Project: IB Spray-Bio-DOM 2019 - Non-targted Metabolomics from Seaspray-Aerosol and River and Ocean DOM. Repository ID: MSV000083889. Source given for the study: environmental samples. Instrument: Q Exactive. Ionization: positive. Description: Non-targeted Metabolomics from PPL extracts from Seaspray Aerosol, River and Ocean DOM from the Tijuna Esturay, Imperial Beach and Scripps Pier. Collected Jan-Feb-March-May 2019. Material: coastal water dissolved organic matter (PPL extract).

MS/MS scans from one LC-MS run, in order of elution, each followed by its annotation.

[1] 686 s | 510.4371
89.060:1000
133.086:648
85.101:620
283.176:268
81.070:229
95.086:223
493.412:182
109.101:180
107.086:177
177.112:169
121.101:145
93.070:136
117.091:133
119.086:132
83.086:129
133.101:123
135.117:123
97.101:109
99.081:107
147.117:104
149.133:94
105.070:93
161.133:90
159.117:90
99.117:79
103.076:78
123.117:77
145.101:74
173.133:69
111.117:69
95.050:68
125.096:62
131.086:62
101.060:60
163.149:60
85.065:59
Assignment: Ion C27H60NO7+, likely [M+NH4]+ of C27H56O7; structure open. Class: Organooxygen compounds.
Assigned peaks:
- 493.412 C27H57O7+ (loss of NH3)
- 283.176 C12H27O7+
- 173.133 C13H17+
- 163.149 C12H19+
- 161.133 C12H17+
- 159.117 C12H15+
- 149.133 C11H17+
- 147.117 C11H15+
- 145.101 C11H13+
- 135.117 C10H15+
- 133.101 C10H13+
- 131.086 C10H11+
- 125.096 C8H13O+
- 123.117 C9H15+
- 121.101 C9H13+
- 119.086 C9H11+
- 117.091 C6H13O2+
- 111.117 C8H15+
- 109.101 C8H13+
- 107.086 C8H11+
- 105.070 C8H9+
- 103.076 C5H11O2+
- 101.060 C5H9O2+
- 99.117 C7H15+
- 99.081 C6H11O+
- 97.101 C7H13+
- 95.086 C7H11+
- 95.050 C6H7O+
- 93.070 C7H9+
- 85.101 C6H13+
- 85.065 C5H9O+
- 83.086 C6H11+
- 81.070 C6H9+
Ranked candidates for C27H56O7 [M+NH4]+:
- 0.52 CCCCCCCCCCCCCCCOCCOCCOCCOCCOCCOCCO
- 0.48 other

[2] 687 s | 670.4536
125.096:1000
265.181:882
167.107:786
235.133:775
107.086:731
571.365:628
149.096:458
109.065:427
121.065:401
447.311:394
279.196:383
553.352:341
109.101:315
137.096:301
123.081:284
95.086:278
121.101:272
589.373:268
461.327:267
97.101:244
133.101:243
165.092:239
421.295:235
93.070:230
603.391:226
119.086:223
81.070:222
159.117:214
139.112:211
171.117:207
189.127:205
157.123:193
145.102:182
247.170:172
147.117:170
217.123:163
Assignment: Ion C36H64NO10+, likely [M+NH4]+ of C36H60O10; structure open.
Assigned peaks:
- 603.391 C35H55O8+ (loss of CH9NO2)
- 589.373 C34H53O8+ (loss of C2H11NO2)
- 571.365 C34H51O7+ (loss of C2H13NO3)
- 553.352 C34H49O6+
- 461.327 C28H45O5+
- 447.311 C27H43O5+
- 421.295 C25H41O5+
- 279.196 C17H27O3+
- 265.181 C16H25O3+
- 247.170 C16H23O2+
- 235.133 C14H19O3+
- 217.123 C14H17O2+
- 189.127 C13H17O+
- 171.117 C13H15+
- 167.107 C10H15O2+
- 165.092 C10H13O2+
- 159.117 C12H15+
- 157.123 C9H17O2+
- 149.096 C10H13O+
- 147.117 C11H15+
- 145.102 C11H13+
- 139.112 C9H15O+
- 137.096 C9H13O+
- 133.101 C10H13+
- 125.096 C8H13O+
- 123.081 C8H11O+
- 121.101 C9H13+
- 121.065 C8H9O+
- 119.086 C9H11+
- 109.101 C8H13+
- 109.065 C7H9O+
- 107.086 C8H11+
- 97.101 C7H13+
- 95.086 C7H11+
- 93.070 C7H9+
- 81.070 C6H9+

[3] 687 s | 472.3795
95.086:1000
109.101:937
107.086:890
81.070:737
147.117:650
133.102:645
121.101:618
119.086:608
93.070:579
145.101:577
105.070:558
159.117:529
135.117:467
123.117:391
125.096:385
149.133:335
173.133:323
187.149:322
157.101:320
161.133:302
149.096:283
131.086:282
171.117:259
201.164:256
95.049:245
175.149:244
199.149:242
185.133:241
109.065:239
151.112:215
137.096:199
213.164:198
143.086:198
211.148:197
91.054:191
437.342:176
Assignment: Composition C30H50NO3+; not identified further.
Assigned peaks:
- 437.342 C30H45O2+ (loss of H2O + NH3)
- 213.164 C16H21+
- 211.148 C16H19+
- 201.164 C15H21+
- 199.149 C15H19+
- 187.149 C14H19+
- 185.133 C14H17+
- 175.149 C13H19+
- 173.133 C13H17+
- 171.117 C13H15+
- 161.133 C12H17+
- 159.117 C12H15+
- 157.101 C12H13+
- 151.112 C10H15O+
- 149.133 C11H17+
- 149.096 C10H13O+
- 147.117 C11H15+
- 145.101 C11H13+
- 143.086 C11H11+
- 137.096 C9H13O+
- 135.117 C10H15+
- 133.102 C10H13+
- 131.086 C10H11+
- 125.096 C8H13O+
- 123.117 C9H15+
- 121.101 C9H13+
- 119.086 C9H11+
- 109.101 C8H13+
- 109.065 C7H9O+
- 107.086 C8H11+
- 105.070 C8H9+
- 95.086 C7H11+
- 95.049 C6H7O+
- 93.070 C7H9+
- 91.054 C7H7+
- 81.070 C6H9+
